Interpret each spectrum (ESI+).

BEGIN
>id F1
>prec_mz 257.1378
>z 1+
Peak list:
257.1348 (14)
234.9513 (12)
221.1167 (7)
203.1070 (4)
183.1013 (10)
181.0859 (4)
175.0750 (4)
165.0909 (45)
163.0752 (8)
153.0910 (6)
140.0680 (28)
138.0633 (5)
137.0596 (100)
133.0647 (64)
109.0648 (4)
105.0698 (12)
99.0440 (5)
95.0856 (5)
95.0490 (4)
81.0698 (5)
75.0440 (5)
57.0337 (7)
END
Best ion formula, uncertain: C13H21O5+. (p = 0.57). Observed at 2.6 min.
Ranked candidates for C13H20O5 [M+H]+: 2-[4-(3-Hydroxypropyl)-2-methoxyphenoxy]-1,3-propanediol, COc1cc(CCCO)ccc1OC(CO)CO: 0.42; not listed: 0.58
Fragment ions: 57.0337: C3H5O+; 75.0440: C3H7O2+ (loss of C10H14O3); 81.0698: C6H9+ (loss of C7H12O5); 95.0490: C6H7O+ (loss of C7H14O4); 95.0856: C7H11+ (loss of C6H10O5); 99.0440: C5H7O2+ (loss of C8H14O3); 105.0698: C8H9+ (loss of C5H12O5); 109.0648: C7H9O+ (loss of C6H12O4); 133.0647: C9H9O+ (loss of C4H12O4); 137.0596: C8H9O2+ (loss of C5H12O3); 153.0910: C9H13O2+ (loss of C4H8O3); 163.0752: C10H11O2+ (loss of C3H10O3); 165.0909: C10H13O2+ (loss of C3H8O3); 175.0750: C11H11O2+ (loss of C2H10O3); 181.0859: C10H13O3+ (loss of C3H8O2); 183.1013: C10H15O3+ (loss of C3H6O2); 203.1070: C13H15O2+ (loss of 3 H2O); 221.1167: C13H17O3+ (loss of 2 H2O)

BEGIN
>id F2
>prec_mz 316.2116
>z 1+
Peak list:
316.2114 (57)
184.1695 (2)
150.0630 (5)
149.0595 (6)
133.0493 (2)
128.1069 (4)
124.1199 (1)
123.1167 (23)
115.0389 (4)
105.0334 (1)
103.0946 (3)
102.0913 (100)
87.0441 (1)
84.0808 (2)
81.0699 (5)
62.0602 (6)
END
C16H30NO5+; most likely C16H29NO5 as [M+H]+. No structure assigned. Likely class: Fatty Acyls. (p = 0.91). Observed at 2.1 min.
Ranked candidates for C16H29NO5 [M+H]+: COC(=O)CCC(=O)OCCN1C(C)(C)CC(O)CC1(C)C: 0.11; CC1(C)CC(OC(=O)CCCC(=O)O)CC(C)(C)N1CCO (in silico): 0.03; COC(=O)CCC(=O)OC1CC(C)(C)N(CCO)C(C)(C)C1 (in silico): 0.03; not listed: 0.83
Fragment ions: 62.0602: C2H8NO+; 81.0699: C6H9+; 102.0913: C5H12NO+; 123.1167: C9H15+ (loss of C7H15NO5); 149.0595: C9H9O2+ (loss of C7H21NO3); 316.2114: C16H30NO5+ precursor

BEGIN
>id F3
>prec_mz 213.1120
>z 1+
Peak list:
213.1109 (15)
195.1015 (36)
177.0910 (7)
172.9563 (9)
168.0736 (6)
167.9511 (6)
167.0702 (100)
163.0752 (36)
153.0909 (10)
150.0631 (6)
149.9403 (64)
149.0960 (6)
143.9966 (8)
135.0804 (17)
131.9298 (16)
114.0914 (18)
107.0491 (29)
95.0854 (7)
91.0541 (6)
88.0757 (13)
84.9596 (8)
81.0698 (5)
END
C11H17O4+; most likely C11H16O4 as [M+H]+. No structure assigned. (p = 0.95). Observed at 2.1 min.
Fragment ions: 81.0698: C6H9+ (loss of C5H8O4); 91.0541: C7H7+ (loss of C4H10O4); 95.0854: C7H11+ (loss of C4H6O4); 107.0491: C7H7O+ (loss of C4H10O3); 135.0804: C9H11O+ (loss of C2H6O3); 149.0960: C10H13O+ (loss of CH2O2 + H2O); 153.0909: C9H13O2+ (loss of C2H4O2); 163.0752: C10H11O2+ (loss of CH6O2); 167.0702: C9H11O3+ (loss of C2H6O); 177.0910: C11H13O2+ (loss of 2 H2O); 195.1015: C11H15O3+ (loss of H2O); 213.1109: C11H17O4+ precursor

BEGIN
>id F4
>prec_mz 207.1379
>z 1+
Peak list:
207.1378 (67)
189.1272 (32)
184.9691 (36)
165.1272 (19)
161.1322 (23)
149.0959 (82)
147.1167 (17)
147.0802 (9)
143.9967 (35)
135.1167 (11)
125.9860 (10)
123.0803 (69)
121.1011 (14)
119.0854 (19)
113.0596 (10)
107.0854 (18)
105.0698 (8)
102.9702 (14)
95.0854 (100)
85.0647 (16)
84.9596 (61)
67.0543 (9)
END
Ion formula C13H19O2+; adduct and structure open. (p = 1.00). Observed at 2.6 min.
Fragment ions: 67.0543: C5H7+ (loss of C8H12O2); 85.0647: C5H9O+ (loss of C8H10O); 95.0854: C7H11+ (loss of C6H8O2); 105.0698: C8H9+ (loss of C5H10O2); 107.0854: C8H11+ (loss of C5H8O2); 113.0596: C6H9O2+ (loss of C7H10); 119.0854: C9H11+ (loss of C4H8O2); 121.1011: C9H13+ (loss of C4H6O2); 123.0803: C8H11O+ (loss of C5H8O); 135.1167: C10H15+ (loss of C3H4O2); 147.0802: C10H11O+ (loss of C3H8O); 147.1167: C11H15+ (loss of C2H4O2); 149.0959: C10H13O+ (loss of C3H6O); 161.1322: C12H17+ (loss of CH2O2); 165.1272: C11H17O+ (loss of C2H2O); 189.1272: C13H17O+ (loss of H2O); 207.1378: C13H19O2+ precursor

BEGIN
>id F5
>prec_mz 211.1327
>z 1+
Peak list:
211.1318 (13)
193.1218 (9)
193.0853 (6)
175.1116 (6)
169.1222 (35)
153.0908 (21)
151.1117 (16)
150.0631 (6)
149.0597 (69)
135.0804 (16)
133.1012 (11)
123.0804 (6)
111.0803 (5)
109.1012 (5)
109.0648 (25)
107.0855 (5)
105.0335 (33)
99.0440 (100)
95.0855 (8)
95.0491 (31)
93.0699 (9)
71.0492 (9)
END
Ion formula C12H19O3+; adduct and structure open. (p = 1.00). Observed at 2.4 min.
Fragment ions: 71.0492: C4H7O+ (loss of C8H12O2); 93.0699: C7H9+ (loss of C5H10O3); 95.0491: C6H7O+ (loss of C6H12O2); 95.0855: C7H11+ (loss of C5H8O3); 99.0440: C5H7O2+ (loss of C7H12O); 105.0335: C7H5O+ (loss of C5H14O2); 107.0855: C8H11+ (loss of C4H8O3); 109.0648: C7H9O+ (loss of C5H10O2); 109.1012: C8H13+ (loss of C4H6O3); 111.0803: C7H11O+ (loss of C5H8O2); 123.0804: C8H11O+ (loss of C4H8O2); 133.1012: C10H13+ (loss of C2H6O3); 135.0804: C9H11O+ (loss of C3H8O2); 149.0597: C9H9O2+ (loss of C3H10O); 151.1117: C10H15O+ (loss of C2H4O2); 153.0908: C9H13O2+ (loss of C3H6O); 169.1222: C10H17O2+ (loss of C2H2O); 175.1116: C12H15O+ (loss of 2 H2O); 193.1218: C12H17O2+ (loss of H2O); 211.1318: C12H19O3+ precursor

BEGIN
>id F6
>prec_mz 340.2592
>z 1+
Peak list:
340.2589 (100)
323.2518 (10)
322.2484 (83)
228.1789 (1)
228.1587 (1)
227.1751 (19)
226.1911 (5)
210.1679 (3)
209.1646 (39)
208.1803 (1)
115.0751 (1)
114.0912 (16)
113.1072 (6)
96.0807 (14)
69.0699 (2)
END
Ion formula C18H34N3O3+; adduct and structure open. Likely class: Lactams. (p = 0.99). Observed at 2.6 min.
Fragment ions: 96.0807: C6H10N+; 113.1072: C6H13N2+; 114.0912: C6H12NO+; 209.1646: C12H21N2O+ (loss of C6H13NO2); 226.1911: C12H24N3O+ (loss of C6H10O2); 227.1751: C12H23N2O2+ (loss of C6H11NO); 322.2484: C18H32N3O2+ (loss of H2O); 340.2589: C18H34N3O3+ precursor

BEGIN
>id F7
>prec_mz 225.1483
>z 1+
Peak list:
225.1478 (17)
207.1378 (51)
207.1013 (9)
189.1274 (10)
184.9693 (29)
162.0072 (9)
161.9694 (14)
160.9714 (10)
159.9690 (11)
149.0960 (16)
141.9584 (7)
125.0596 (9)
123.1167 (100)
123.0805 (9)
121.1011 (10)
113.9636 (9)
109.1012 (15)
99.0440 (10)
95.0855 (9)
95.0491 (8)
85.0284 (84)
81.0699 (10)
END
Ion formula C13H21O3+; adduct and structure open. (p = 1.00). Observed at 2.4 min.
Fragment ions: 81.0699: C6H9+ (loss of C7H12O3); 85.0284: C4H5O2+ (loss of C9H16O); 95.0491: C6H7O+ (loss of C7H14O2); 95.0855: C7H11+ (loss of C6H10O3); 99.0440: C5H7O2+ (loss of C8H14O); 109.1012: C8H13+ (loss of C5H8O3); 121.1011: C9H13+ (loss of C4H8O3); 123.0805: C8H11O+ (loss of C5H10O2); 123.1167: C9H15+ (loss of C4H6O3); 125.0596: C7H9O2+ (loss of C6H12O); 149.0960: C10H13O+ (loss of C3H8O2); 189.1274: C13H17O+ (loss of 2 H2O); 207.1378: C13H19O2+ (loss of H2O); 225.1478: C13H21O3+ precursor

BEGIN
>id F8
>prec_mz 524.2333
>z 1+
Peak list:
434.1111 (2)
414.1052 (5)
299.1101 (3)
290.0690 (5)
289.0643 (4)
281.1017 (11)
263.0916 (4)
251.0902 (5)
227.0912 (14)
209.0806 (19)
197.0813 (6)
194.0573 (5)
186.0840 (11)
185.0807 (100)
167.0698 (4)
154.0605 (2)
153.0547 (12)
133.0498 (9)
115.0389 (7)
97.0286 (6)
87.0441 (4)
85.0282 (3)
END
C22H38NO13+; most likely C22H34O13 as [M+NH4]+. No structure assigned. (p = 0.98). Observed at 2.3 min.
Fragment ions: 97.0286: C5H5O2+; 115.0389: C5H7O3+; 133.0498: C5H9O4+; 153.0547: C8H9O3+; 167.0698: C9H11O3+; 185.0807: C9H13O4+; 197.0813: C10H13O4+; 209.0806: C11H13O4+; 227.0912: C11H15O5+; 251.0902: C13H15O5+; 281.1017: C14H17O6+

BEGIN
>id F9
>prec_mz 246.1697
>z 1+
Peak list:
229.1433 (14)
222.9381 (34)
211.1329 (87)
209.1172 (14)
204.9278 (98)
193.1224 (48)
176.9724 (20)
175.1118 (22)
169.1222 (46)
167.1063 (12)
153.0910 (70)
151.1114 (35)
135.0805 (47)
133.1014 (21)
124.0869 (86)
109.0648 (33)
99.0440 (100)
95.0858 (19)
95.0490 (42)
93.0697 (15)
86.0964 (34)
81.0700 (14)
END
Ion formula C12H24NO4+; adduct and structure open. (p = 1.00). Observed at 2.2 min.
Fragment ions: 81.0700: C6H9+ (loss of C6H15NO4); 93.0697: C7H9+ (loss of C5H15NO4); 95.0490: C6H7O+ (loss of C6H17NO3); 95.0858: C7H11+ (loss of C5H13NO4); 99.0440: C5H7O2+ (loss of C7H17NO2); 109.0648: C7H9O+ (loss of C5H15NO3); 133.1014: C10H13+ (loss of C2H11NO4); 135.0805: C9H11O+ (loss of C3H13NO3); 151.1114: C10H15O+ (loss of C2H9NO3); 153.0910: C9H13O2+ (loss of C3H11NO2); 167.1063: C10H15O2+ (loss of C2H9NO2); 169.1222: C10H17O2+ (loss of C2H7NO2); 175.1118: C12H15O+ (loss of H9NO3); 193.1224: C12H17O2+ (loss of 2 H2O + NH3); 211.1329: C12H19O3+ (loss of H2O + NH3); 229.1433: C12H21O4+ (loss of NH3)

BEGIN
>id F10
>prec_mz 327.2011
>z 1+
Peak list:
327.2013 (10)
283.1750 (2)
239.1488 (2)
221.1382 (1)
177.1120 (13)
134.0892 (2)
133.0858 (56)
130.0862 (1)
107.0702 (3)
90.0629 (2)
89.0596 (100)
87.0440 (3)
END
Ion formula C14H31O8+; adduct and structure open. Likely class: Organooxygen compounds. (p = 1.00). Observed at 2.4 min.
Fragment ions: 89.0596: C4H9O2+; 133.0858: C6H13O3+ (loss of C8H18O5); 177.1120: C8H17O4+ (loss of C6H14O4); 327.2013: C14H31O8+ precursor

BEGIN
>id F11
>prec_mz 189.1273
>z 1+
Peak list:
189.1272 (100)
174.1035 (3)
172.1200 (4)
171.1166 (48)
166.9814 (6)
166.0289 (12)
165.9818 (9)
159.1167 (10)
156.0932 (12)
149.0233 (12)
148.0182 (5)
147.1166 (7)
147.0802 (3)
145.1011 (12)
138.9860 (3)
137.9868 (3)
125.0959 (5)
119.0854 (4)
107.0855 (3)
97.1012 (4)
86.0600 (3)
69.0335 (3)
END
Ion formula C13H17O+; adduct and structure open. (p = 0.99). Observed at 2.4 min.
Fragment ions: 69.0335: C4H5O+ (loss of C9H12); 97.1012: C7H13+ (loss of C6H4O); 107.0855: C8H11+ (loss of C5H6O); 119.0854: C9H11+ (loss of C4H6O); 125.0959: C8H13O+ (loss of C5H4); 145.1011: C11H13+ (loss of C2H4O); 147.0802: C10H11O+ (loss of C3H6); 147.1166: C11H15+ (loss of C2H2O); 156.0932: C12H12+•; 159.1167: C12H15+ (loss of CH2O); 171.1166: C13H15+ (loss of H2O); 189.1272: C13H17O+ precursor

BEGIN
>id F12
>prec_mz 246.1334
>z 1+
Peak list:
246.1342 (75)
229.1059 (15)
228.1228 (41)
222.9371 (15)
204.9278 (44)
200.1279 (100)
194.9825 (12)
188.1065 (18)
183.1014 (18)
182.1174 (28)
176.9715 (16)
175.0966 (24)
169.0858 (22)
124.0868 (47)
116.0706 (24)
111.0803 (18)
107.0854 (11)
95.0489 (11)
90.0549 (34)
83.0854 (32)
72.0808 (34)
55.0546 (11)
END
C11H20NO5+; most likely C11H19NO5 as [M+H]+. No structure assigned. (p = 0.95). Observed at 2.6 min.
Fragment ions: 55.0546: C4H7+ (loss of C7H13NO5); 72.0808: C4H10N+ (loss of C7H10O5); 83.0854: C6H11+ (loss of C5H9NO5); 90.0549: C3H8NO2+ (loss of C8H12O3); 95.0489: C6H7O+ (loss of C5H13NO4); 107.0854: C8H11+ (loss of C3H9NO5); 111.0803: C7H11O+ (loss of C4H9NO4); 116.0706: C5H10NO2+ (loss of C6H10O3); 169.0858: C9H13O3+ (loss of C2H7NO2); 175.0966: C8H15O4+ (loss of C3H5NO); 182.1174: C10H16NO2+ (loss of CH2O2 + H2O); 183.1014: C10H15O3+ (loss of CH5NO2); 200.1279: C10H18NO3+ (loss of CH2O2); 228.1228: C11H18NO4+ (loss of H2O); 229.1059: C11H17O5+ (loss of NH3); 246.1342: C11H20NO5+ precursor

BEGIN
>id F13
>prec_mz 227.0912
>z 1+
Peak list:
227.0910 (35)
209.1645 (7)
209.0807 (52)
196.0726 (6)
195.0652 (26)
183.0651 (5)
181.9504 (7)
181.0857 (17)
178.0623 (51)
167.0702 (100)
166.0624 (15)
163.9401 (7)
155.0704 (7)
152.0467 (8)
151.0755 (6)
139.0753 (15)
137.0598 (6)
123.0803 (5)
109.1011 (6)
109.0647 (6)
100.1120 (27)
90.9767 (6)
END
Ion formula C11H15O5+; adduct and structure open. (p = 1.00). Observed at 2.3 min.
Fragment ions: 109.0647: C7H9O+ (loss of C4H6O4); 109.1011: C8H13+ (loss of C3H2O5); 123.0803: C8H11O+ (loss of C3H4O4); 137.0598: C8H9O2+ (loss of C3H6O3); 139.0753: C8H11O2+ (loss of C3H4O3); 151.0755: C9H11O2+ (loss of C2H4O3); 155.0704: C8H11O3+ (loss of C3H4O2); 166.0624: C9H10O3+•; 167.0702: C9H11O3+ (loss of C2H4O2); 178.0623: C10H10O3+•; 181.0857: C10H13O3+ (loss of CH2O2); 183.0651: C9H11O4+ (loss of C2H4O); 195.0652: C10H11O4+ (loss of CH4O); 209.0807: C11H13O4+ (loss of H2O); 227.0910: C11H15O5+ precursor

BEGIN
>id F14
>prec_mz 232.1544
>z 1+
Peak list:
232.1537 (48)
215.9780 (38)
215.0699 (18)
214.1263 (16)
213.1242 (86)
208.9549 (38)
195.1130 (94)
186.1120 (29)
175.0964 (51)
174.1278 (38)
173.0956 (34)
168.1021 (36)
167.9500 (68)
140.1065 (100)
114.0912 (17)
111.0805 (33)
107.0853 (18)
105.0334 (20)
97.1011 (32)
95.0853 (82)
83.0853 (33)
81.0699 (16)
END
Ion formula C11H22NO4+; adduct and structure open. (p = 0.98). Observed at 2.0 min.
Fragment ions: 81.0699: C6H9+ (loss of C5H13NO4); 83.0853: C6H11+ (loss of C5H11NO4); 95.0853: C7H11+ (loss of C4H11NO4); 97.1011: C7H13+ (loss of C4H9NO4); 105.0334: C7H5O+ (loss of C4H17NO3); 107.0853: C8H11+ (loss of C3H11NO4); 111.0805: C7H11O+ (loss of C4H11NO3); 114.0912: C6H12NO+ (loss of C5H10O3); 140.1065: C8H14NO+ (loss of C3H8O3); 168.1021: C9H14NO2+ (loss of C2H8O2); 175.0964: C8H15O4+ (loss of C3H7N); 186.1120: C9H16NO3+ (loss of C2H6O); 232.1537: C11H22NO4+ precursor

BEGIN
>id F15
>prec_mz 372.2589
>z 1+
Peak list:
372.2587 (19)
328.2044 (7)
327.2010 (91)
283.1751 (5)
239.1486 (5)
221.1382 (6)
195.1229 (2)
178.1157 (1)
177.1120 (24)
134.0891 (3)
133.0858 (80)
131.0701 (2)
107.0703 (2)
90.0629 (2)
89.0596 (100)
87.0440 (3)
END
C16H38NO8+; most likely C16H34O8 as [M+NH4]+. No structure assigned. Likely class: Organooxygen compounds. (p = 0.95). Observed at 2.4 min.
Ranked candidates for C16H34O8 [M+NH4]+: CCOCCOCCOCCOCCOCCOCCOCCO: 0.20; not listed: 0.80
Fragment ions: 89.0596: C4H9O2+; 133.0858: C6H13O3+; 177.1120: C8H17O4+ (loss of C8H21NO4); 239.1486: C10H23O6+ (loss of C6H15NO2); 283.1751: C12H27O7+ (loss of C4H11NO); 327.2010: C14H31O8+ (loss of C2H7N); 372.2587: C16H38NO8+ precursor

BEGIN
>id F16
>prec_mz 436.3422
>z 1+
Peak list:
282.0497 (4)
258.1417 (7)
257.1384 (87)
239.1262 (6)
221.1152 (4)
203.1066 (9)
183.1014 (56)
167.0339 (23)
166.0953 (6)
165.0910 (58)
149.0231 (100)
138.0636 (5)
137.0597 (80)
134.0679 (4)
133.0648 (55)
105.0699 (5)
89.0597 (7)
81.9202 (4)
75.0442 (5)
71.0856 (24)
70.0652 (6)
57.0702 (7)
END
Ion formula C26H46NO4+; adduct and structure open. Likely class: Benzene and substituted derivatives. (p = 0.99). Observed at 2.4 min.
Fragment ions: 57.0702: C4H9+; 71.0856: C5H11+; 75.0442: C3H7O2+; 105.0699: C8H9+; 133.0648: C9H9O+; 137.0597: C8H9O2+; 149.0231: C8H5O3+; 165.0910: C10H13O2+; 167.0339: C8H7O4+; 183.1014: C10H15O3+; 203.1066: C13H15O2+

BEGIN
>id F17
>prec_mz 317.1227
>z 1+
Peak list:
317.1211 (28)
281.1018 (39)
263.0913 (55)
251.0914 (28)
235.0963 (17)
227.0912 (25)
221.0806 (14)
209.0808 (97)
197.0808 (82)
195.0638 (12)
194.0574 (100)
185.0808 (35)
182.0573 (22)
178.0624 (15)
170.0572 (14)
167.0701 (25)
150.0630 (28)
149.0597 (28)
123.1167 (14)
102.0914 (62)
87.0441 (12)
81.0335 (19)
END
C14H21O8+; most likely C14H20O8 as [M+H]+. No structure assigned. (p = 0.94). Observed at 2.2 min.
Fragment ions: 81.0335: C5H5O+; 87.0441: C4H7O2+; 123.1167: C9H15+ (loss of C5H6O8); 149.0597: C9H9O2+ (loss of C5H12O6); 167.0701: C9H11O3+ (loss of C5H10O5); 170.0572: C8H10O4+•; 178.0624: C10H10O3+•; 182.0573: C9H10O4+•; 185.0808: C9H13O4+ (loss of C5H8O4); 194.0574: C10H10O4+•; 197.0808: C10H13O4+ (loss of C4H8O4); 209.0808: C11H13O4+ (loss of C3H8O4); 221.0806: C12H13O4+ (loss of C2H8O4); 227.0912: C11H15O5+ (loss of C3H6O3); 235.0963: C13H15O4+ (loss of CH6O4); 251.0914: C13H15O5+ (loss of CH6O3); 263.0913: C14H15O5+ (loss of 3 H2O); 281.1018: C14H17O6+ (loss of 2 H2O); 317.1211: C14H21O8+ precursor

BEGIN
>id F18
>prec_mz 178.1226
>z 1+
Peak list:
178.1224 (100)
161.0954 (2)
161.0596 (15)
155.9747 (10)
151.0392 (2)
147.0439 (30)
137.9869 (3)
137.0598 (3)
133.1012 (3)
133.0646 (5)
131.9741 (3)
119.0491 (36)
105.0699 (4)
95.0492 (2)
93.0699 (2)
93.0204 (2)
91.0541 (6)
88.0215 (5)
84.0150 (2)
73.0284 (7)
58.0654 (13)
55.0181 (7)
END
Ion formula C11H16NO+; adduct and structure open. (p = 0.94). Observed at 1.9 min.
Ranked candidates for C11H16NO [M]+: trimethyl(phenacyl)azanium, C[N+](C)(C)CC(=O)c1ccccc1: 0.33; not listed: 0.67
Fragment ions: 55.0181: C3H3O+ (loss of C8H13N); 58.0654: C3H8N+ (loss of C8H8O); 91.0541: C7H7+ (loss of C4H9NO); 93.0699: C7H9+ (loss of C4H7NO); 95.0492: C6H7O+ (loss of C5H9N); 105.0699: C8H9+ (loss of C3H7NO); 119.0491: C8H7O+ (loss of C3H9N); 133.0646: C9H9O+ (loss of C2H7N); 133.1012: C10H13+ (loss of CH3NO); 161.0954: C11H13O+ (loss of NH3); 178.1224: C11H16NO+ precursor

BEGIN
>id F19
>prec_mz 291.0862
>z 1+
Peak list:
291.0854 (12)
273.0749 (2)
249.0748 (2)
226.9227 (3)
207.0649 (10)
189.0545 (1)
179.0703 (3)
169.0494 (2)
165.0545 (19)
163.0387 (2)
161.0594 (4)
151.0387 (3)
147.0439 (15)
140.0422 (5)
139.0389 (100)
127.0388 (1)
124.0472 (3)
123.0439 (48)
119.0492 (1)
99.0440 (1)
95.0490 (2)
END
epicatechin, C15H14O6, [M+H]+, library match (level 2). SMILES Oc1cc(O)c2c(c1)OC(c1ccc(O)c(O)c1)C(O)C2 The isomer 3`,4,4`,5,7-Pentahydroxyflavan (Oc1cc(O)c2c(c1)OC(c1ccc(O)c(O)c1)CC2O) fits about as well. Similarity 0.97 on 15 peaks. Observed at 2.5 min.
Fragment ions: 95.0490: C6H7O+ (loss of C9H8O5); 119.0492: C8H7O+ (loss of C7H8O5); 123.0439: C7H7O2+ (loss of C8H8O4); 139.0389: C7H7O3+ (loss of C8H8O3); 147.0439: C9H7O2+ (loss of C6H8O4); 151.0387: C8H7O3+ (loss of C7H8O3); 161.0594: C10H9O2+ (loss of C5H6O4); 163.0387: C9H7O3+ (loss of C6H8O3); 165.0545: C9H9O3+ (loss of C6H6O3); 169.0494: C8H9O4+ (loss of C7H6O2); 179.0703: C10H11O3+ (loss of C5H4O3); 189.0545: C11H9O3+ (loss of C4H6O3); 207.0649: C11H11O4+ (loss of C4H4O2); 249.0748: C13H13O5+ (loss of C2H2O); 291.0854: C15H15O6+ precursor

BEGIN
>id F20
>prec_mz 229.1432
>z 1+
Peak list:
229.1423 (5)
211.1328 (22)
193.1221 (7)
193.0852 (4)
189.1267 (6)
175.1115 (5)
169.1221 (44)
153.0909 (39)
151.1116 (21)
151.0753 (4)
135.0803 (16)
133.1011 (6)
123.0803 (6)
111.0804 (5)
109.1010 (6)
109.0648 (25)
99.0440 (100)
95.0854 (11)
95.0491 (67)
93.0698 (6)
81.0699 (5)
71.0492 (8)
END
C12H21O4+; most likely C12H20O4 as [M+H]+. No structure assigned. (p = 0.97). Observed at 2.4 min.
Fragment ions: 71.0492: C4H7O+ (loss of C8H14O3); 81.0699: C6H9+ (loss of C6H12O4); 93.0698: C7H9+ (loss of C5H12O4); 95.0491: C6H7O+ (loss of C6H14O3); 95.0854: C7H11+ (loss of C5H10O4); 99.0440: C5H7O2+ (loss of C7H14O2); 109.0648: C7H9O+ (loss of C5H12O3); 109.1010: C8H13+ (loss of C4H8O4); 111.0804: C7H11O+ (loss of C5H10O3); 123.0803: C8H11O+ (loss of C4H10O3); 133.1011: C10H13+ (loss of C2H8O4); 135.0803: C9H11O+ (loss of C3H10O3); 151.0753: C9H11O2+ (loss of C3H10O2); 151.1116: C10H15O+ (loss of C2H6O3); 153.0909: C9H13O2+ (loss of C3H8O2); 169.1221: C10H17O2+ (loss of C2H4O2); 175.1115: C12H15O+ (loss of 3 H2O); 193.1221: C12H17O2+ (loss of 2 H2O); 211.1328: C12H19O3+ (loss of H2O); 229.1423: C12H21O4+ precursor

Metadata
MS platform: Q Exactive
Preparation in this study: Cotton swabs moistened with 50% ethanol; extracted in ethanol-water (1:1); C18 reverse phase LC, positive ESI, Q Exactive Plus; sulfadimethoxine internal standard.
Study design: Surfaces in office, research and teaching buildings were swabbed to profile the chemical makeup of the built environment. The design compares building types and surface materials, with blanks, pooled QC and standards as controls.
Method: C18 positive ESI Q Exactive Plus
Run type: pooled QC
Title: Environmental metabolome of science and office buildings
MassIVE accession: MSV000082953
